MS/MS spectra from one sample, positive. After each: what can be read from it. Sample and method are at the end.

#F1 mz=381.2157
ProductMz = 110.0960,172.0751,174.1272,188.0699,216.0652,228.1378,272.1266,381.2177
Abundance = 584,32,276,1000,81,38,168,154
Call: Best ion formula, uncertain: C23H29N2O3+. Retention 467 s.
Peak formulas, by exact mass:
  381.2177 C23H29N2O3+ precursor
  272.1266 C16H18NO3+
  216.0652 C12H10NO3+
  188.0699 C11H10NO2+
  174.1272 C12H16N+
  110.0960 C7H12N+

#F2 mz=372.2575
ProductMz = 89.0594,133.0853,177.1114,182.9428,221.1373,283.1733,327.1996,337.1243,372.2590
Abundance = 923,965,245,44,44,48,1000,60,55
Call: Ion C16H38NO8+, likely [M+NH4]+ of C16H34O8; structure open. Likely class: Organooxygen compounds. Retention 196 s.
Candidates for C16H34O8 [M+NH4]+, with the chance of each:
  CCOCCOCCOCCOCCOCCOCCOCCO: 20%
  not listed: 80%
Peak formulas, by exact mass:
  372.2590 C16H38NO8+ precursor
  327.1996 C14H31O8+ loss of C2H7N
  283.1733 C12H27O7+ loss of C4H11NO
  177.1114 C8H17O4+
  133.0853 C6H13O3+
  89.0594 C4H9O2+

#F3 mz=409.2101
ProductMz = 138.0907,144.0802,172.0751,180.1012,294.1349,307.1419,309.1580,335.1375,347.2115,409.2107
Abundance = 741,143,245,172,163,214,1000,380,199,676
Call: Ion C24H29N2O4+, likely [M+H]+ of C24H28N2O4; structure open. Retention 565 s.
Peak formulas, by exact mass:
  409.2107 C24H29N2O4+ precursor
  347.2115 C23H27N2O+ loss of CH2O3
  335.1375 C20H19N2O3+ loss of C4H10O
  309.1580 C19H21N2O2+
  307.1419 C19H19N2O2+
  294.1349 C18H18N2O2+•
  180.1012 C10H14NO2+
  172.0751 C11H10NO+
  144.0802 C10H10N+
  138.0907 C8H12NO+

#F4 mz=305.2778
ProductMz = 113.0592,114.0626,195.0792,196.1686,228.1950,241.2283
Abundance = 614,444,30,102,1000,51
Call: Not annotated. Retention 513 s.

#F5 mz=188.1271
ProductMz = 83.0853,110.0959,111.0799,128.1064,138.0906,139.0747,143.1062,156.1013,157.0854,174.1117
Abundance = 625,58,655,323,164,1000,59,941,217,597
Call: Ion C9H18NO3+, likely [M+H]+ of C9H17NO3; structure open. Likely class: Fatty Acyls. Retention 273 s.
Candidates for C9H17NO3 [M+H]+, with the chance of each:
  methyl 8-amino-8-oxooctanoate, COC(=O)CCCCCCC(N)=O: 35%
  9-amino-9-oxononanoic acid, NC(=O)CCCCCCCC(=O)O: 4%
  not listed: 61%
Peak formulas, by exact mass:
  174.1117 C8H16NO3+ loss of CH2
  157.0854 C8H13O3+ loss of CH5N
  156.1013 C8H14NO2+ loss of CH4O
  143.1062 C8H15O2+ loss of CH3NO
  139.0747 C8H11O2+ loss of CH7NO
  138.0906 C8H12NO+ loss of CH6O2
  128.1064 C7H14NO+ loss of C2H4O2
  111.0799 C7H11O+ loss of C2H7NO2
  110.0959 C7H12N+ loss of C2H6O3
  83.0853 C6H11+

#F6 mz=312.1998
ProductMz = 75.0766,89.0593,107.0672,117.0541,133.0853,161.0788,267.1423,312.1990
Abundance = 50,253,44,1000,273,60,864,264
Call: Ion C13H30NO7+, likely [M+NH4]+ of C13H26O7; structure open. Retention 199 s.
Candidates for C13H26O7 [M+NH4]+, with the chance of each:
  CCOCCOCCOCCOCCOCC(=O)OC: 8%
  CCOC(=O)CCOCCOCCOCCOCCO: 7%
  not listed: 85%
Peak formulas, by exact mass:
  312.1990 C13H30NO7+ precursor
  267.1423 C11H23O7+ loss of C2H7N
  133.0853 C6H13O3+
  117.0541 C5H9O3+
  89.0593 C4H9O2+

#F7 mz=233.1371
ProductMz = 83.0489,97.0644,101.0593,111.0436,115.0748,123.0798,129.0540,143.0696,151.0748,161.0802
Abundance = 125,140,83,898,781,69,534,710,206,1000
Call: Ion C11H21O5+, likely [M+H]+ of C11H20O5; structure open. Likely class: Hydroxy acids and derivatives. Retention 336 s.
Candidates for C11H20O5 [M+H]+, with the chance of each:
  6-O-(4-hydroxybutyl) 1-O-methyl hexanedioate, COC(=O)CCCCC(=O)OCCCCO: 15%
  7-(4-hydroxybutoxy)-7-oxoheptanoic acid, O=C(O)CCCCCC(=O)OCCCCO: 9%
  7-(3-hydroxybutoxy)-7-oxoheptanoic acid, CC(O)CCOC(=O)CCCCCC(=O)O: 4%
  not listed: 72%
Peak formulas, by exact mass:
  161.0802 C7H13O4+ loss of C4H8O
  151.0748 C9H11O2+ loss of C2H10O3
  143.0696 C7H11O3+ loss of C4H10O2
  129.0540 C6H9O3+
  123.0798 C8H11O+
  115.0748 C6H11O2+
  111.0436 C6H7O2+
  101.0593 C5H9O2+
  97.0644 C6H9O+
  83.0489 C5H7O+

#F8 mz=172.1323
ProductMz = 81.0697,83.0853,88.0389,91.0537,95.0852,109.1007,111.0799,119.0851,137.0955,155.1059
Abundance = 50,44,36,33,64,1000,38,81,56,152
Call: Ion C9H18NO2+, likely [M+NH4]+ of C9H14O2; structure open. Retention 346 s.
Peak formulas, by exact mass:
  155.1059 C9H15O2+ loss of NH3
  137.0955 C9H13O+ loss of H2O + NH3
  119.0851 C9H11+ loss of 2 H2O + NH3
  109.1007 C8H13+ loss of CH5NO2
  95.0852 C7H11+ loss of C2H7NO2
  83.0853 C6H11+ loss of C3H7NO2
  81.0697 C6H9+ loss of C3H9NO2

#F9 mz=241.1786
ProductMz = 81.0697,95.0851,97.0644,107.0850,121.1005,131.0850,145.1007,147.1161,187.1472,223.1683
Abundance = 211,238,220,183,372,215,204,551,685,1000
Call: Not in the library, but it fragments like FA 18:2;O offset by -56.0626 = -C4H8. Ion C14H25O3+, neutral C14H24O3. Probably C4H8 fewer (shorter chain); the site is not known. Treat the relationship as a lead only. Retention 545 s.
Peak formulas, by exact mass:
  223.1683 C14H23O2+ loss of H2O
  187.1472 C14H19+ loss of 3 H2O
  147.1161 C11H15+ loss of C3H10O3
  145.1007 C11H13+ loss of C3H12O3
  131.0850 C10H11+
  121.1005 C9H13+
  107.0850 C8H11+
  97.0644 C6H9O+
  95.0851 C7H11+
  81.0697 C6H9+

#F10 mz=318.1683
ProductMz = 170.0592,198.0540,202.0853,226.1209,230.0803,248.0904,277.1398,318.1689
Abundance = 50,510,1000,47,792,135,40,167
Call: Ion formula C18H24NO4+; adduct and structure open. Retention 565 s.
Peak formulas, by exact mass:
  318.1689 C18H24NO4+ precursor
  248.0904 C13H14NO4+ loss of C5H10
  230.0803 C13H12NO3+ loss of C5H12O
  226.1209 C15H16NO+ loss of C3H8O3
  202.0853 C12H12NO2+
  170.0592 C11H8NO+

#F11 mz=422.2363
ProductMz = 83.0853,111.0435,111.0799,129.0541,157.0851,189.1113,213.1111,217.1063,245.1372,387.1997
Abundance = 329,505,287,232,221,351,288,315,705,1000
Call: Ion C19H36NO9+, likely [M+NH4]+ of C19H32O9; structure open. Retention 516 s.
Peak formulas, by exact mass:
  387.1997 C19H31O8+ loss of H2O + NH3
  245.1372 C12H21O5+
  217.1063 C10H17O5+
  213.1111 C11H17O4+
  189.1113 C9H17O4+
  157.0851 C8H13O3+
  129.0541 C6H9O3+
  111.0799 C7H11O+
  111.0435 C6H7O2+
  83.0853 C6H11+

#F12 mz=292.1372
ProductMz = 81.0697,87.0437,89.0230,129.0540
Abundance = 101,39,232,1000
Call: Ion formula C12H22NO7+; adduct and structure open. Likely class: Carboxylic acids and derivatives. Retention 507 s.
Peak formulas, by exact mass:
  129.0540 C6H9O3+
  89.0230 C3H5O3+
  81.0697 C6H9+

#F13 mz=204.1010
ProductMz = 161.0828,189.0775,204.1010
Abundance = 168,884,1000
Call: Ion C12H14NO2+, likely [M+H]+ of C12H13NO2; structure open. Retention 386 s.
Candidates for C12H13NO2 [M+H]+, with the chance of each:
  7-(Dimethylamino)-4-methylcoumarin, Cc1cc(=O)oc2cc(N(C)C)ccc12: 15%
  3,4-dimethyl-7-(methylamino)chromen-2-one, CNc1ccc2c(C)c(C)c(=O)oc2c1: 4%
  not listed: 81%
Peak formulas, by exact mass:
  204.1010 C12H14NO2+ precursor
  189.0775 C11H11NO2+•
  161.0828 C10H11NO+•

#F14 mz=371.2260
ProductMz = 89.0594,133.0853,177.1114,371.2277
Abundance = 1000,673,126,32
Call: Ion formula C16H35O9+; adduct and structure open. Likely class: Organooxygen compounds. Retention 213 s.
Peak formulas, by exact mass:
  371.2277 C16H35O9+ precursor
  177.1114 C8H17O4+
  133.0853 C6H13O3+
  89.0594 C4H9O2+

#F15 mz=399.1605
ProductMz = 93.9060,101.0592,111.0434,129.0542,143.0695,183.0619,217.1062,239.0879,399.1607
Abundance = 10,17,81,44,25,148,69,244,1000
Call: Ion C17H28NaO9+, likely [M+Na]+ of C17H28O9; structure open. Retention 434 s.
Peak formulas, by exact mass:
  399.1607 C17H28NaO9+ precursor
  239.0879 C10H16NaO5+
  217.1062 C10H17O5+
  183.0619 C7H12NaO4+
  143.0695 C7H11O3+
  129.0542 C6H9O3+
  111.0434 C6H7O2+
  101.0592 C5H9O2+

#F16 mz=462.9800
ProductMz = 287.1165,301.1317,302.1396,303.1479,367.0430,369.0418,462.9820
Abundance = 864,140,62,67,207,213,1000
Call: No confident match or formula. Retention 490 s.

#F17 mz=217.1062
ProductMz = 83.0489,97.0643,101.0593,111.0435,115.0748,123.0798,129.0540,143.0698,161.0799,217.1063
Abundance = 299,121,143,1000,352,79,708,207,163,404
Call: Ion formula C10H17O5+; adduct and structure open. Retention 229 s.
Peak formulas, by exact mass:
  217.1063 C10H17O5+ precursor
  161.0799 C7H13O4+ loss of C3H4O
  143.0698 C7H11O3+ loss of C3H6O2
  129.0540 C6H9O3+ loss of C4H8O2
  123.0798 C8H11O+ loss of C2H6O4
  115.0748 C6H11O2+
  111.0435 C6H7O2+
  101.0593 C5H9O2+
  97.0643 C6H9O+
  83.0489 C5H7O+

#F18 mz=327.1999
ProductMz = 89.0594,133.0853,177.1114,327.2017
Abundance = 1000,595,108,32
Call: C14H30O8, seen as [M+H]+; assigned to heptaethylene glycol, OCCOCCOCCOCCOCCOCCOCCO. Likely class: Organooxygen compounds. Retention 193 s.
Candidates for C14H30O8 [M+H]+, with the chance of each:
  heptaethylene glycol, OCCOCCOCCOCCOCCOCCOCCO: 98%
  not listed: 2%
Peak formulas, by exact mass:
  327.2017 C14H31O8+ precursor
  177.1114 C8H17O4+ (*CCOCCOCCOCCO)
  133.0853 C6H13O3+ (*CCOCCOCCO)
  89.0594 C4H9O2+ (*CCOCCO)

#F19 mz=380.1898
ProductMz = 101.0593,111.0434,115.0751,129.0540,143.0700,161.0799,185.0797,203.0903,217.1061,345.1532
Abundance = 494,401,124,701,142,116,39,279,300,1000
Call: Ion C16H30NO9+, likely [M+NH4]+ of C16H26O9; structure open. Likely class: Glycerolipids. Retention 405 s.
Peak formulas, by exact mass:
  345.1532 C16H25O8+ loss of H2O + NH3
  217.1061 C10H17O5+
  203.0903 C9H15O5+
  161.0799 C7H13O4+
  143.0700 C7H11O3+
  129.0540 C6H9O3+
  115.0751 C6H11O2+
  111.0434 C6H7O2+
  101.0593 C5H9O2+

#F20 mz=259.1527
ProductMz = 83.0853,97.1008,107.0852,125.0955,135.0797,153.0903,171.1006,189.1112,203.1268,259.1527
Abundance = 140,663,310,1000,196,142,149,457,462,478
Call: Ion formula C13H23O5+; adduct and structure open. Retention 384 s.
Peak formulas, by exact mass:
  259.1527 C13H23O5+ precursor
  203.1268 C10H19O4+ loss of C3H4O
  189.1112 C9H17O4+ loss of C4H6O
  171.1006 C9H15O3+ loss of C4H8O2
  153.0903 C9H13O2+
  135.0797 C9H11O+
  125.0955 C8H13O+
  107.0852 C8H11+
  97.1008 C7H13+
  83.0853 C6H11+

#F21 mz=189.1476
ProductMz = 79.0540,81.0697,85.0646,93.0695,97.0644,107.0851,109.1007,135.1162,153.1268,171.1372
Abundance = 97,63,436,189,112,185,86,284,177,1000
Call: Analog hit: gamma-Decalactone | CCCCCCC1CCC(=O)O1 | [M+H]+ | delta +18.0106 | +H2O. That gives C10H21O3+. The scaffold is a hypothesis. Retention 221 s.
Peak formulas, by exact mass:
  171.1372 C10H19O2+ loss of H2O
  153.1268 C10H17O+ loss of 2 H2O
  135.1162 C10H15+ loss of 3 H2O
  109.1007 C8H13+ loss of C2H8O3
  107.0851 C8H11+ loss of C2H10O3
  97.0644 C6H9O+ loss of C4H12O2
  93.0695 C7H9+ loss of C3H12O3
  85.0646 C5H9O+
  81.0697 C6H9+
  79.0540 C6H7+

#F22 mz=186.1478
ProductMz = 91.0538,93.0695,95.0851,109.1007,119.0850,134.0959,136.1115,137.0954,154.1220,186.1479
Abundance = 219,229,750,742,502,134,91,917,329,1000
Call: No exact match. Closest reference: gabapentin, NCC1(CC(=O)O)CCCCC1 ([M+H]+ 172.1332), shifted by +14.0157 (+CH2). Formula C10H19NO2, [M+H]+. The link is tentative. Retention 345 s.
Peak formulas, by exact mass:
  186.1479 C10H20NO2+ precursor
  154.1220 C9H16NO+ loss of CH4O
  137.0954 C9H13O+ loss of CH7NO
  136.1115 C9H14N+ loss of CH6O2
  119.0850 C9H11+ loss of CH9NO2
  109.1007 C8H13+ loss of C2H7NO2
  95.0851 C7H11+ loss of C3H9NO2
  93.0695 C7H9+ loss of C3H11NO2
  91.0538 C7H7+ loss of C3H13NO2

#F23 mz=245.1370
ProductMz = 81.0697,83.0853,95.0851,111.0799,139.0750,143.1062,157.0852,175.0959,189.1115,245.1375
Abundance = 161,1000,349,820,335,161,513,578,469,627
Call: Ion C12H21O5+, likely [M+H]+ of C12H20O5; structure open. Retention 332 s.
Peak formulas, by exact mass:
  245.1375 C12H21O5+ precursor
  189.1115 C9H17O4+ loss of C3H4O
  175.0959 C8H15O4+ loss of C4H6O
  157.0852 C8H13O3+ loss of C4H8O2
  143.1062 C8H15O2+
  139.0750 C8H11O2+
  111.0799 C7H11O+
  95.0851 C7H11+
  83.0853 C6H11+
  81.0697 C6H9+

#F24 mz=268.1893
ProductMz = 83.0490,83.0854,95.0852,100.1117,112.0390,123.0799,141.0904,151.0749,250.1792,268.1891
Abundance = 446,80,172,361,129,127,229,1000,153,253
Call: Ion formula C15H26NO3+; adduct and structure open. Retention 472 s.
Peak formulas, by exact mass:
  268.1891 C15H26NO3+ precursor
  250.1792 C15H24NO2+ loss of H2O
  151.0749 C9H11O2+
  141.0904 C8H13O2+
  123.0799 C8H11O+
  112.0390 C5H6NO2+
  100.1117 C6H14N+
  95.0852 C7H11+
  83.0854 C6H11+
  83.0490 C5H7O+

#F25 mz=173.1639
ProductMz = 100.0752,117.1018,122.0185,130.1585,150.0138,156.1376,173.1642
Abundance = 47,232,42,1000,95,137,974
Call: Ion C9H21N2O+, likely [M+H]+ of C9H20N2O; structure open. Likely class: Organic carbonic acids and derivatives. Retention 428 s.
Candidates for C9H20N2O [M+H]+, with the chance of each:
  1,1-dibutylurea, CCCCN(CCCC)C(N)=O: 46%
  not listed: 54%
Peak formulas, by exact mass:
  173.1642 C9H21N2O+ precursor
  156.1376 C9H18NO+ loss of NH3
  130.1585 C8H20N+ loss of HNCO
  117.1018 C5H13N2O+ loss of C4H8
  100.0752 C5H10NO+ loss of C4H11N

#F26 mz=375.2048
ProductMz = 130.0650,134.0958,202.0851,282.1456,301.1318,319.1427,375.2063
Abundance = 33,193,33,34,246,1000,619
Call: Ion C24H27N2O2+, likely [M+H]+ of C24H26N2O2; structure open. Retention 558 s.
Peak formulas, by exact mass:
  375.2063 C24H27N2O2+ precursor
  319.1427 C20H19N2O2+ loss of C4H8
  301.1318 C20H17N2O+ loss of C4H10O
  134.0958 C9H12N+

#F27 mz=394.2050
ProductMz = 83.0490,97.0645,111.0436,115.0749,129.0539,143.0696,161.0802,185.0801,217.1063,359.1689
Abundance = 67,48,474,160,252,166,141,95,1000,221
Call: Ion C17H32NO9+, likely [M+NH4]+ of C17H28O9; structure open. Retention 434 s.
Peak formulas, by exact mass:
  359.1689 C17H27O8+ loss of H2O + NH3
  217.1063 C10H17O5+
  185.0801 C9H13O4+
  161.0802 C7H13O4+
  143.0696 C7H11O3+
  129.0539 C6H9O3+
  115.0749 C6H11O2+
  111.0436 C6H7O2+
  97.0645 C6H9O+
  83.0490 C5H7O+

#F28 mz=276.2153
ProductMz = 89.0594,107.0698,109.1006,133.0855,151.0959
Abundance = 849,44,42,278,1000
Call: Best ion formula, uncertain: C14H30NO4+. Retention 487 s.
Peak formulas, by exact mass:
  151.0959 C6H15O4+
  109.1006 C8H13+
  107.0698 C4H11O3+

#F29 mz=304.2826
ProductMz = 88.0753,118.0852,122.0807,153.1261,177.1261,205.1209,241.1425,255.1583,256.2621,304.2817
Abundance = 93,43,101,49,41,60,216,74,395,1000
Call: Ion formula C17H38NO3+; adduct and structure open. Retention 568 s.
Candidates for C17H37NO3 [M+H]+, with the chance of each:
  N,N-bis(2-hydroxyethyl)tridecan-1-amine oxide, CCCCCCCCCCCCC[N+]([O-])(CCO)CCO: 39%
  not listed: 61%
Peak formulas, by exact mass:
  304.2817 C17H38NO3+ precursor
  256.2621 C16H34NO+ loss of CH4O2
  153.1261 C10H17O+
  122.0807 C4H12NO3+
  118.0852 C5H12NO2+
  88.0753 C4H10NO+

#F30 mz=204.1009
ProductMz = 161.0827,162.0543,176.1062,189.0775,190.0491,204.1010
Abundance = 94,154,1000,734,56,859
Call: Ion formula C12H14NO2+; adduct and structure open. Retention 256 s.
Peak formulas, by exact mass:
  204.1010 C12H14NO2+ precursor
  189.0775 C11H11NO2+•
  176.1062 C11H14NO+ loss of CO
  162.0543 C9H8NO2+ loss of C3H6

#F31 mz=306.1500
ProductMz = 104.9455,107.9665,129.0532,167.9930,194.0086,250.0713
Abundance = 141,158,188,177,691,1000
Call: Not annotated. Retention 509 s.

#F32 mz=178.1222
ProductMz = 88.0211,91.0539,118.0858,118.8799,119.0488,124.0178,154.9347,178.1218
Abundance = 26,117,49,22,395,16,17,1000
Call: Ion formula C11H16NO+; adduct and structure open. Retention 40 s.
Candidates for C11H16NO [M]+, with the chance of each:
  [(E)-2-(4-hydroxyphenyl)ethenyl]-trimethylazanium, C[N+](C)(C)C=Cc1ccc(O)cc1: 12%
  trimethyl(phenacyl)azanium, C[N+](C)(C)CC(=O)c1ccccc1: 10%
  trimethyl-(4-methylbenzoyl)azanium, Cc1ccc(C(=O)[N+](C)(C)C)cc1: 6%
  (2-formylphenyl)methyl-trimethylazanium, C[N+](C)(C)Cc1ccccc1C=O: 5%
  not listed: 67%
Peak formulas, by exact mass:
  178.1218 C11H16NO+ precursor
  119.0488 C8H7O+ loss of C3H9N
  91.0539 C7H7+ loss of C4H9NO

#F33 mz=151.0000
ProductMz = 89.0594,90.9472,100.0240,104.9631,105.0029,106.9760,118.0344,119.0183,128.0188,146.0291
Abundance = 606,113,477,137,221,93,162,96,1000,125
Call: Unassigned. Retention 48 s.

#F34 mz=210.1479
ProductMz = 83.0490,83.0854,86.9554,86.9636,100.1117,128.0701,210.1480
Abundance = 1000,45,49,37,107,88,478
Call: Ion formula C12H20NO2+; adduct and structure open. Retention 500 s.
Peak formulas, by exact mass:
  210.1480 C12H20NO2+ precursor
  128.0701 C6H10NO2+ loss of C6H10
  100.1117 C6H14N+
  83.0854 C6H11+
  83.0490 C5H7O+

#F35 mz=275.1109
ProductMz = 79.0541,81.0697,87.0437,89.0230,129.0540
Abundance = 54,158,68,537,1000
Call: Best ion formula, uncertain: C12H19O7+. Another ion of the same compound would help confirm this. Retention 507 s.
Peak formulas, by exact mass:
  129.0540 C6H9O3+
  89.0230 C3H5O3+
  87.0437 C4H7O2+
  81.0697 C6H9+
  79.0541 C6H7+

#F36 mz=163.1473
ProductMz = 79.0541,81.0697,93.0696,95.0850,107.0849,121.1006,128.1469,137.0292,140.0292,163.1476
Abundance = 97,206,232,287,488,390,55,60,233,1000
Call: Ion formula C12H19+; adduct and structure open. Retention 545 s.
Peak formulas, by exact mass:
  163.1476 C12H19+ precursor
  121.1006 C9H13+ loss of C3H6
  107.0849 C8H11+ loss of C4H8
  95.0850 C7H11+ loss of C5H8
  93.0696 C7H9+ loss of C5H10
  81.0697 C6H9+ loss of C6H10
  79.0541 C6H7+ loss of C6H12

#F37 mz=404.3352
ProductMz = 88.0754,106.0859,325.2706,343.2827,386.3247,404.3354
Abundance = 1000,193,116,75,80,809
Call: Ion C22H46NO5+, likely [M+H]+ of C22H45NO5; structure open. Likely class: Fatty Acyls. Retention 504 s.
Candidates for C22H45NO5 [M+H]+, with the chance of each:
  CCCCCCCCC(O)C(O)CCCCCCCC(=O)N(CCO)CCO (in silico): 15%
  not listed: 85%
Peak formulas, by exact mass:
  404.3354 C22H46NO5+ precursor
  386.3247 C22H44NO4+ loss of H2O
  343.2827 C20H39O4+ loss of C2H7NO
  106.0859 C4H12NO2+
  88.0754 C4H10NO+

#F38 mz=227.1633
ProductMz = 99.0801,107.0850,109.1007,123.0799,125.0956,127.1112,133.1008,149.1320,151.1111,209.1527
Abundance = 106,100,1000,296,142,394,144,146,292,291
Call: Ion C13H23O3+, likely [M+H]+ of C13H22O3; structure open. Retention 288 s.
Candidates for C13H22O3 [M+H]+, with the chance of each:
  6,6-dimethyl-2,5,10-undecanetrione, CC(=O)CCCC(C)(C)C(=O)CCC(C)=O: 19%
  not listed: 81%
Peak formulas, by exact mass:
  209.1527 C13H21O2+ loss of H2O
  151.1111 C10H15O+ loss of C3H8O2
  149.1320 C11H17+ loss of C2H6O3
  133.1008 C10H13+ loss of C3H10O3
  127.1112 C8H15O+
  125.0956 C8H13O+
  123.0799 C8H11O+
  109.1007 C8H13+
  107.0850 C8H11+
  99.0801 C6H11O+

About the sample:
Source given for the study: environmental samples
MS platform: Q Exactive
Study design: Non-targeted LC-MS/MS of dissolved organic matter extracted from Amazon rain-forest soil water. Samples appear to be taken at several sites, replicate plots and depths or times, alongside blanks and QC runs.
Sample: setting: Amazon rain-forest soil; extract: solid phase extraction (PPL), methanol; method: C18 reverse phase, positive mode, Q Exactive; material: soil dissolved organic matter
Project: Soil DOM
Keywords: DOM, Dissolved Organic Matter, Environmnetal Metabolomics, Soil
